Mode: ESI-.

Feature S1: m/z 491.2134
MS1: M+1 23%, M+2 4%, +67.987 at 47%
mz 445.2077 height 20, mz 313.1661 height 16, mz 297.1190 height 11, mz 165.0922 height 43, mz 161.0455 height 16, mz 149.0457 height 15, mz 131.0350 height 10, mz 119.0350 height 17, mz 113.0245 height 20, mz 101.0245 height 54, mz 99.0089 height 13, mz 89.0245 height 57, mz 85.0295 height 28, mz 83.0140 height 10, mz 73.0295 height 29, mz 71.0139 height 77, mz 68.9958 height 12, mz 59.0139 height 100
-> Ion formula C22H35O12-; adduct and structure open. Retention time: 7.4 min. Collision energy 60.
Peak formulas, by exact mass: 59.0139: C2H3O2-; 71.0139: C3H3O2-; 73.0295: C3H5O2-; 83.0140: C4H3O2-; 85.0295: C4H5O2-; 89.0245: C3H5O3-; 99.0089: C4H3O3-; 101.0245: C4H5O3-; 113.0245: C5H5O3-; 119.0350: C4H7O4-; 131.0350: C5H7O4-; 149.0457: C5H9O5-; 161.0455: C6H9O5-; 165.0922: C10H13O2-; 297.1190: C11H21O9-; 313.1661: C16H25O6-; 445.2077: C21H33O10-

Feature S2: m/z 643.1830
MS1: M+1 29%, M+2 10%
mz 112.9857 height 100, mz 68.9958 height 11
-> No annotation. Retention time: 7.4 min. Collision energy 60.

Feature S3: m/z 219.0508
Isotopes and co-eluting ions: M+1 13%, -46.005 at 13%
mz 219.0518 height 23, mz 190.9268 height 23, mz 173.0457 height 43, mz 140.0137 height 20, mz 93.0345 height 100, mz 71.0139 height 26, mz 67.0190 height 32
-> Ion formula C8H11O7-; adduct and structure open. Retention time: 7.4 min. Collision energy 60.
Peak formulas, by exact mass: 67.0190: C4H3O-; 71.0139: C3H3O2-; 93.0345: C6H5O-; 173.0457: C7H9O5-; 219.0518: C8H11O7- precursor

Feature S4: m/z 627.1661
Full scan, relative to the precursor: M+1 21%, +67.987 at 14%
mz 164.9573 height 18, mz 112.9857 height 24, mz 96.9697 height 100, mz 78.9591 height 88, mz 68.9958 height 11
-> Unassigned. Retention time: 7.4 min. Collision energy 60.

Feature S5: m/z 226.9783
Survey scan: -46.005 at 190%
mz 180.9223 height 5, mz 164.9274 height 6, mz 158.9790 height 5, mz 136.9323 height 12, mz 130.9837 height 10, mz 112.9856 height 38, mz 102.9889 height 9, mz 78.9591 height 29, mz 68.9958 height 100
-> Unassigned. Retention time: 7.5 min. Collision energy 60.

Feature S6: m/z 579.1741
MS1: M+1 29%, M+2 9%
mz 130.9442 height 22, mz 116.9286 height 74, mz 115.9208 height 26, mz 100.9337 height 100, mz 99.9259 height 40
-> Unassigned. Retention time: 7.5 min. Collision energy 60.

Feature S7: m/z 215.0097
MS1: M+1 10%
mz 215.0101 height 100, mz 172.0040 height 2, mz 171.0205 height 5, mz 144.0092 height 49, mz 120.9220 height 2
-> C10H3N2O4-; most likely C10H4N2O4 as [M-H]-. No structure assigned. Retention time: 7.5 min. Collision energy 60.
Possible structures for C10H4N2O4 [M-H]- (probability): 49% pyrrolo[3,4-f]isoindole-1,3,5,7-tetrone, O=c1[nH]c(=O)c2cc3c(=O)[nH]c(=O)c3cc12; 11% pyrrolo[3,4-e]isoindole-1,3,6,8-tetrone, O=c1[nH]c(=O)c2c1ccc1c(=O)[nH]c(=O)c12; 4% 3,5-diiminofuro[3,4-f][2]benzofuran-1,7-dione, N=c1oc(=O)c2cc3c(=O)oc(=N)c3cc12; 36% none of these

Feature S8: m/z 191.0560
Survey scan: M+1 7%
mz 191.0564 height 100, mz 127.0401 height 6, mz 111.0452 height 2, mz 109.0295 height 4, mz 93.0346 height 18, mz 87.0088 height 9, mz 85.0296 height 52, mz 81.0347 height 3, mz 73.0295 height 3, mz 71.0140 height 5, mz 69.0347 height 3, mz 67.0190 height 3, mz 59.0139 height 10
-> Quinic acid, C7H12O6, [M-H]-, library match (level 2). SMILES C(=O)(O)C1(O)CC(O)C(O)C(O)C1. Retention time: 7.5 min. Collision energy 60.
Peak formulas, by exact mass: 59.0139: C2H3O2- acetate or sugar cross-ring ion; 67.0190: C4H3O-; 69.0347: C4H5O-; 71.0140: C3H3O2-; 73.0295: C3H5O2-; 81.0347: C5H5O-; 85.0296: C4H5O2-; 87.0088: C3H3O3-; 93.0346: C6H5O-; 109.0295: C6H5O2-; 111.0452: C6H7O2-; 127.0401: C6H7O3-; 191.0564: C7H11O6- precursor

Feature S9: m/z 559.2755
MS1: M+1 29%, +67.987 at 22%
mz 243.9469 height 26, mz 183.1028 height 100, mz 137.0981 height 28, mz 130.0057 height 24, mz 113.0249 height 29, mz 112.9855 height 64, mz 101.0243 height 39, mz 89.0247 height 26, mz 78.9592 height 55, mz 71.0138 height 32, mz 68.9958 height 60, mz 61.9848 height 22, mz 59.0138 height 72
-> Ion formula C27H43O12-; adduct and structure open. Retention time: 7.6 min. Collision energy 60.
Peak formulas, by exact mass: 59.0138: C2H3O2-; 71.0138: C3H3O2-; 89.0247: C3H5O3-; 101.0243: C4H5O3-; 113.0249: C5H5O3-; 137.0981: C9H13O-; 183.1028: C10H15O3-

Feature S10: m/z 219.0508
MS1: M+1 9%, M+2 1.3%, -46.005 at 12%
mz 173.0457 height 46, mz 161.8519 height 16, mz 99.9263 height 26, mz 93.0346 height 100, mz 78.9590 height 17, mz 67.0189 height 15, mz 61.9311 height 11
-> Ion formula C8H11O7-; adduct and structure open. Retention time: 7.6 min. Collision energy 60.
Peak formulas, by exact mass: 67.0189: C4H3O-; 93.0346: C6H5O-; 173.0457: C7H9O5-

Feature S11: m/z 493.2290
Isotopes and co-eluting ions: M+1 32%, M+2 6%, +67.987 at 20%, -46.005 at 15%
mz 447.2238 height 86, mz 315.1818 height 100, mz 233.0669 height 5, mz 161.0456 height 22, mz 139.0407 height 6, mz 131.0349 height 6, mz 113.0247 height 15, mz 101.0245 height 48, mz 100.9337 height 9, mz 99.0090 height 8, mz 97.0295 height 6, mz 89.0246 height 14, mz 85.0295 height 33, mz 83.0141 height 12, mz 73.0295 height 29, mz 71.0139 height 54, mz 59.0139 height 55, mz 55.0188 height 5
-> Ion formula C22H37O12-; adduct and structure open. Retention time: 7.6 min. Collision energy 60.
Peak formulas, by exact mass: 55.0188: C3H3O-; 59.0139: C2H3O2-; 71.0139: C3H3O2-; 73.0295: C3H5O2-; 83.0141: C4H3O2-; 85.0295: C4H5O2-; 89.0246: C3H5O3-; 97.0295: C5H5O2-; 99.0090: C4H3O3-; 101.0245: C4H5O3-; 113.0247: C5H5O3-; 131.0349: C5H7O4-; 139.0407: C7H7O3-; 161.0456: C6H9O5-; 233.0669: C9H13O7-; 315.1818: C16H27O6-; 447.2238: C21H35O10-

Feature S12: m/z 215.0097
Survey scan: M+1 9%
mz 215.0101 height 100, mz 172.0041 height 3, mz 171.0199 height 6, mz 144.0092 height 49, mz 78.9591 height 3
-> C10H3N2O4-; most likely C10H4N2O4 as [M-H]-. No structure assigned. Retention time: 7.6 min. Collision energy 60.
Possible structures for C10H4N2O4 [M-H]- (probability): 49% pyrrolo[3,4-f]isoindole-1,3,5,7-tetrone, O=c1[nH]c(=O)c2cc3c(=O)[nH]c(=O)c3cc12; 11% pyrrolo[3,4-e]isoindole-1,3,6,8-tetrone, O=c1[nH]c(=O)c2c1ccc1c(=O)[nH]c(=O)c12; 4% 3,5-diiminofuro[3,4-f][2]benzofuran-1,7-dione, N=c1oc(=O)c2cc3c(=O)oc(=N)c3cc12; 36% none of these

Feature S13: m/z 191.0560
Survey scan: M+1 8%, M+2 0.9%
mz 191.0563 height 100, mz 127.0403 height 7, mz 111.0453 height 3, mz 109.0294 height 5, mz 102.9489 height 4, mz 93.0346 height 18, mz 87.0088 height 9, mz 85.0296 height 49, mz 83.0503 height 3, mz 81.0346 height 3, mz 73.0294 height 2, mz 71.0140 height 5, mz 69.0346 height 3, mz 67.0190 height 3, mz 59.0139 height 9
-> Quinic acid, C7H12O6, [M-H]-, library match (level 2). SMILES O=C(O)C1(O)CC(O)C(O)C(O)C1. Retention time: 7.6 min. Collision energy 60.
Peak formulas, by exact mass: 59.0139: C2H3O2- acetate or sugar cross-ring ion; 67.0190: C4H3O-; 69.0346: C4H5O-; 71.0140: C3H3O2-; 73.0294: C3H5O2-; 81.0346: C5H5O-; 83.0503: C5H7O-; 85.0296: C4H5O2-; 87.0088: C3H3O3-; 93.0346: C6H5O-; 109.0294: C6H5O2-; 111.0453: C6H7O2-; 127.0403: C6H7O3-; 191.0563: C7H11O6- precursor

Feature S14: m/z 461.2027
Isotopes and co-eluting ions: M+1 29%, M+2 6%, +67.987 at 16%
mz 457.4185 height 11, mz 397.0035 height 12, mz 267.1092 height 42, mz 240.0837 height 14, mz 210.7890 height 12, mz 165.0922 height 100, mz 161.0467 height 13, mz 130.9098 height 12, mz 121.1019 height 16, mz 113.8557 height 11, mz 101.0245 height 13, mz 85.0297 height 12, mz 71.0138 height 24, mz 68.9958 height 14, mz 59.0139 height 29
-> C21H33O11-; most likely C20H32O9 as [M+HCOO]-. No structure assigned. Retention time: 7.7 min. Collision energy 60.
Peak formulas, by exact mass: 59.0139: C2H3O2-; 71.0138: C3H3O2-; 85.0297: C4H5O2-; 101.0245: C4H5O3-; 121.1019: C9H13-; 165.0922: C10H13O2-; 267.1092: C10H19O8-

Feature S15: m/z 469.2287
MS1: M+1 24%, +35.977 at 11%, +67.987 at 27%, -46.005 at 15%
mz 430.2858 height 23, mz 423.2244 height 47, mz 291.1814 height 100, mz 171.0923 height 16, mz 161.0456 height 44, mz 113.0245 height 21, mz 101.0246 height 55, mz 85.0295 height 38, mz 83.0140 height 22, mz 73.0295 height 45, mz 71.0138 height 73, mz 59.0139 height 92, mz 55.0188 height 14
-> Tentative: 2-octoxy-6-[[(2S,3R,4S,5R)-3,4,5-trihydroxyoxan-2-yl]oxymethyl]oxane-3,4,5-triol (C19H36O10, [M+HCOO]-), CCCCCCCCOC1OC(COC2OCC(O)C(O)C2O)C(O)C(O)C1O, or a close isomer. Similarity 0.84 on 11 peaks. Retention time: 7.7 min. Collision energy 60.
Peak formulas, by exact mass: 55.0188: C3H3O-; 59.0139: C2H3O2-; 71.0138: C3H3O2-; 73.0295: C3H5O2-; 83.0140: C4H3O2-; 85.0295: C4H5O2-; 101.0246: C4H5O3-; 113.0245: C5H5O3-; 161.0456: C6H9O5-; 291.1814: C14H27O6-; 423.2244: C19H35O10-

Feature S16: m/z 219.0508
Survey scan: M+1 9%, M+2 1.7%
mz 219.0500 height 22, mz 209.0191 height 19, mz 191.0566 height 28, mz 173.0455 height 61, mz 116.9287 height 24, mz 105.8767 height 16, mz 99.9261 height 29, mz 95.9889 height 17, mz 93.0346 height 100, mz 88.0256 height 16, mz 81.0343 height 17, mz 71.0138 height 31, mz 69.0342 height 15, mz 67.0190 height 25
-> Ion formula C8H11O7-; adduct and structure open. Retention time: 7.7 min. Collision energy 60.
Peak formulas, by exact mass: 67.0190: C4H3O-; 69.0342: C4H5O-; 71.0138: C3H3O2-; 81.0343: C5H5O-; 93.0346: C6H5O-; 173.0455: C7H9O5-; 191.0566: C7H11O6-; 219.0500: C8H11O7- precursor

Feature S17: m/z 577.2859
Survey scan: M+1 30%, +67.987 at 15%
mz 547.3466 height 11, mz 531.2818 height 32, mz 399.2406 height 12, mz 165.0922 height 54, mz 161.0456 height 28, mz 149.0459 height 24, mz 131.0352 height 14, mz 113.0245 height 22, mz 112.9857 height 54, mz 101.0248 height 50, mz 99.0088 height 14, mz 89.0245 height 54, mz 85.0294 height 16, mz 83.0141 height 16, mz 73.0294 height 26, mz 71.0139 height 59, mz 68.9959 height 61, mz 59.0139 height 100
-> Ion formula C27H45O13-; adduct and structure open. Retention time: 7.7 min. Collision energy 60.
Peak formulas, by exact mass: 59.0139: C2H3O2-; 71.0139: C3H3O2-; 73.0294: C3H5O2-; 83.0141: C4H3O2-; 85.0294: C4H5O2-; 89.0245: C3H5O3-; 99.0088: C4H3O3-; 101.0248: C4H5O3-; 113.0245: C5H5O3-; 131.0352: C5H7O4-; 149.0459: C5H9O5-; 161.0456: C6H9O5-; 165.0922: C10H13O2-; 531.2818: C26H43O11-

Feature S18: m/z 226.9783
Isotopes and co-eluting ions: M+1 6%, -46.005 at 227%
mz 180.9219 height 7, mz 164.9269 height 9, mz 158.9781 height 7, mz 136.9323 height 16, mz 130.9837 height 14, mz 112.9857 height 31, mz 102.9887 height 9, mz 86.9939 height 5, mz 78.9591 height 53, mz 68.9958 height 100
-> No confident match or formula. Retention time: 7.8 min. Collision energy 60.

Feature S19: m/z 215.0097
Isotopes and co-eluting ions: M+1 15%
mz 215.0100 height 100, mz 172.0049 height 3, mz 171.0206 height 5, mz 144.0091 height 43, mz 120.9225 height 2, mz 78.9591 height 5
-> C10H3N2O4-; most likely C10H4N2O4 as [M-H]-. No structure assigned. Retention time: 7.8 min. Collision energy 60.
Possible structures for C10H4N2O4 [M-H]- (probability): 49% pyrrolo[3,4-f]isoindole-1,3,5,7-tetrone, O=c1[nH]c(=O)c2cc3c(=O)[nH]c(=O)c3cc12; 11% pyrrolo[3,4-e]isoindole-1,3,6,8-tetrone, O=c1[nH]c(=O)c2c1ccc1c(=O)[nH]c(=O)c12; 4% 3,5-diiminofuro[3,4-f][2]benzofuran-1,7-dione, N=c1oc(=O)c2cc3c(=O)oc(=N)c3cc12; 36% none of these

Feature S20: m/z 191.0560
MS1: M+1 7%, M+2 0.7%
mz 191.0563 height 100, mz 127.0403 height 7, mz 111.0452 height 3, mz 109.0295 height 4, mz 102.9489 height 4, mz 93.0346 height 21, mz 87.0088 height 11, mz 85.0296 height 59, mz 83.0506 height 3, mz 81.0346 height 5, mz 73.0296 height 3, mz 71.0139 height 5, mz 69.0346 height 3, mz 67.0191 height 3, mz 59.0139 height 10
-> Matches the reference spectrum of Quinic acid. Formula C7H12O6, ion [M-H]-, structure O=C(O)C1(O)CC(O)C(O)C(O)C1. Retention time: 7.8 min. Collision energy 60.
Peak formulas, by exact mass: 59.0139: C2H3O2- acetate or sugar cross-ring ion; 67.0191: C4H3O-; 69.0346: C4H5O-; 71.0139: C3H3O2-; 73.0296: C3H5O2-; 81.0346: C5H5O-; 83.0506: C5H7O-; 85.0296: C4H5O2-; 87.0088: C3H3O3-; 93.0346: C6H5O-; 109.0295: C6H5O2-; 111.0452: C6H7O2-; 127.0403: C6H7O3-; 191.0563: C7H11O6- precursor

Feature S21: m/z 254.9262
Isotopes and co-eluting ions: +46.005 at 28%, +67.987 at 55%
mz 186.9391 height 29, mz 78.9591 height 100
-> No annotation. Retention time: 7.8 min. Collision energy 60.

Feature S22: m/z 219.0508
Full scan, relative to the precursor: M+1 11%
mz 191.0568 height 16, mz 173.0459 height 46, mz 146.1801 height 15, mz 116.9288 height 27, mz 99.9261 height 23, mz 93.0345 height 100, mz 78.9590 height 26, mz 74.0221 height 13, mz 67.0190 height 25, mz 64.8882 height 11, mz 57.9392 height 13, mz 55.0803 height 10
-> Ion formula C8H11O7-; adduct and structure open. Retention time: 7.9 min. Collision energy 60.
Peak formulas, by exact mass: 67.0190: C4H3O-; 93.0345: C6H5O-; 173.0459: C7H9O5-; 191.0568: C7H11O6-

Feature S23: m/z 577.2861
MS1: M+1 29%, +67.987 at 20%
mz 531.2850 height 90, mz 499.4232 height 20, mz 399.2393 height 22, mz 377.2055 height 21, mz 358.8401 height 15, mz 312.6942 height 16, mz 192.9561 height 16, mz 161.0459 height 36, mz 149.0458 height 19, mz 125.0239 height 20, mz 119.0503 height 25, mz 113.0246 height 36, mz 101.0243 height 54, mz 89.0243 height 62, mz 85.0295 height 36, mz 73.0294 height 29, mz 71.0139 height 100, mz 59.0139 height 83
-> Ion formula C27H45O13-; adduct and structure open. Retention time: 7.9 min. Collision energy 60.
Peak formulas, by exact mass: 59.0139: C2H3O2-; 71.0139: C3H3O2-; 73.0294: C3H5O2-; 85.0295: C4H5O2-; 89.0243: C3H5O3-; 101.0243: C4H5O3-; 113.0246: C5H5O3-; 119.0503: C8H7O-; 125.0239: C6H5O3-; 149.0458: C5H9O5-; 161.0459: C6H9O5-; 399.2393: C21H35O7-

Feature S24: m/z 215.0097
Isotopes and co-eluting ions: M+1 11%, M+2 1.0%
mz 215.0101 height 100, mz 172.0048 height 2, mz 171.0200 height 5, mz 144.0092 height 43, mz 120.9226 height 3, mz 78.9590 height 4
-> C10H3N2O4-; most likely C10H4N2O4 as [M-H]-. No structure assigned. Retention time: 7.9 min. Collision energy 60.
Possible structures for C10H4N2O4 [M-H]- (probability): 49% pyrrolo[3,4-f]isoindole-1,3,5,7-tetrone, O=c1[nH]c(=O)c2cc3c(=O)[nH]c(=O)c3cc12; 11% pyrrolo[3,4-e]isoindole-1,3,6,8-tetrone, O=c1[nH]c(=O)c2c1ccc1c(=O)[nH]c(=O)c12; 4% 3,5-diiminofuro[3,4-f][2]benzofuran-1,7-dione, N=c1oc(=O)c2cc3c(=O)oc(=N)c3cc12; 36% none of these

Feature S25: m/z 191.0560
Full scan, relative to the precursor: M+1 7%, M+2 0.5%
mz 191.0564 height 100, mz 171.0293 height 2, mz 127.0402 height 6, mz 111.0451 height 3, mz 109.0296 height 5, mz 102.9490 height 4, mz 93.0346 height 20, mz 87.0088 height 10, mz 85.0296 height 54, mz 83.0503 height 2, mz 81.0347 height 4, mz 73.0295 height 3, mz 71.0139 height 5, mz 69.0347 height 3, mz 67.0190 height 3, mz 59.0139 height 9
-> C7H12O6, seen as [M-H]-. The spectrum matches Quinic acid, OC1(C(=O)O)CC(O)C(O)C(O)C1 (MSI level 2). Retention time: 7.9 min. Collision energy 60.
Peak formulas, by exact mass: 59.0139: C2H3O2- acetate or sugar cross-ring ion; 67.0190: C4H3O-; 69.0347: C4H5O-; 71.0139: C3H3O2-; 73.0295: C3H5O2-; 81.0347: C5H5O-; 83.0503: C5H7O-; 85.0296: C4H5O2-; 87.0088: C3H3O3-; 93.0346: C6H5O-; 109.0296: C6H5O2-; 111.0451: C6H7O2-; 127.0402: C6H7O3-; 191.0564: C7H11O6- precursor

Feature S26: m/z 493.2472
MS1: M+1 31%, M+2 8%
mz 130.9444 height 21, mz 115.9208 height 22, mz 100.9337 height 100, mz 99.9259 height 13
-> Unknown. Retention time: 8.0 min. Collision energy 60.

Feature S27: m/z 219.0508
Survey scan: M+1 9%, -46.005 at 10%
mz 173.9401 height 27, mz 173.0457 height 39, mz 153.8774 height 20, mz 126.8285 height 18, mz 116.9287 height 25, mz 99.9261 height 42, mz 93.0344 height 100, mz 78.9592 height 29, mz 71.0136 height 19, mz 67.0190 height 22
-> Ion formula C8H11O7-; adduct and structure open. Retention time: 8.0 min. Collision energy 60.
Peak formulas, by exact mass: 67.0190: C4H3O-; 71.0136: C3H3O2-; 93.0344: C6H5O-; 173.0457: C7H9O5-

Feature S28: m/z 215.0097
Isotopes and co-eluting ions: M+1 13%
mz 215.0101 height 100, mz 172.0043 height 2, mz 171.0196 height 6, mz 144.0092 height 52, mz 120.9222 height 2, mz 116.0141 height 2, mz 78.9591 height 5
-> C10H3N2O4-; most likely C10H4N2O4 as [M-H]-. No structure assigned. Retention time: 8.1 min. Collision energy 60.
Possible structures for C10H4N2O4 [M-H]- (probability): 49% pyrrolo[3,4-f]isoindole-1,3,5,7-tetrone, O=c1[nH]c(=O)c2cc3c(=O)[nH]c(=O)c3cc12; 11% pyrrolo[3,4-e]isoindole-1,3,6,8-tetrone, O=c1[nH]c(=O)c2c1ccc1c(=O)[nH]c(=O)c12; 4% 3,5-diiminofuro[3,4-f][2]benzofuran-1,7-dione, N=c1oc(=O)c2cc3c(=O)oc(=N)c3cc12; 36% none of these

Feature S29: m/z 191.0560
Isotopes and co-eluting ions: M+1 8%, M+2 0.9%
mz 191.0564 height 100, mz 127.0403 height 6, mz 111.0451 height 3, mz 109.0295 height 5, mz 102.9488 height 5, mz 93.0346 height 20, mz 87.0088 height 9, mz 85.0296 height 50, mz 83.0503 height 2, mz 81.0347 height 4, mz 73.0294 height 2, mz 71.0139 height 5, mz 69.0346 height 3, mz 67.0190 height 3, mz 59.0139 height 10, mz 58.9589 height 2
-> Level 2: Quinic acid | C7H12O6 | [M-H]- | O=C(O)C1(O)CC(O)C(O)C(O)C1. Retention time: 8.1 min. Collision energy 60.
Peak formulas, by exact mass: 59.0139: C2H3O2- acetate or sugar cross-ring ion; 67.0190: C4H3O-; 69.0346: C4H5O-; 71.0139: C3H3O2-; 73.0294: C3H5O2-; 81.0347: C5H5O-; 83.0503: C5H7O-; 85.0296: C4H5O2-; 87.0088: C3H3O3-; 93.0346: C6H5O-; 109.0295: C6H5O2-; 111.0451: C6H7O2-; 127.0403: C6H7O3-; 191.0564: C7H11O6- precursor

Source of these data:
Species: Quercus ilex
Mass spectrometer: Thermo Q Exactive Orbitrap
Preparation in this study: Freeze-dried leaf powder extracted with cold 80% ethanol, sonicated, dried and reconstituted in 50% methanol; UHPLC BEH C18 with water/methanol 0.1% formic acid gradient, Q Exactive Orbitrap, positive and negative modes.
Material: leaf
Method: negative mode
Treatment: combined stress (P. cinnamomi inoculation plus drought)
Time: day 12
Sample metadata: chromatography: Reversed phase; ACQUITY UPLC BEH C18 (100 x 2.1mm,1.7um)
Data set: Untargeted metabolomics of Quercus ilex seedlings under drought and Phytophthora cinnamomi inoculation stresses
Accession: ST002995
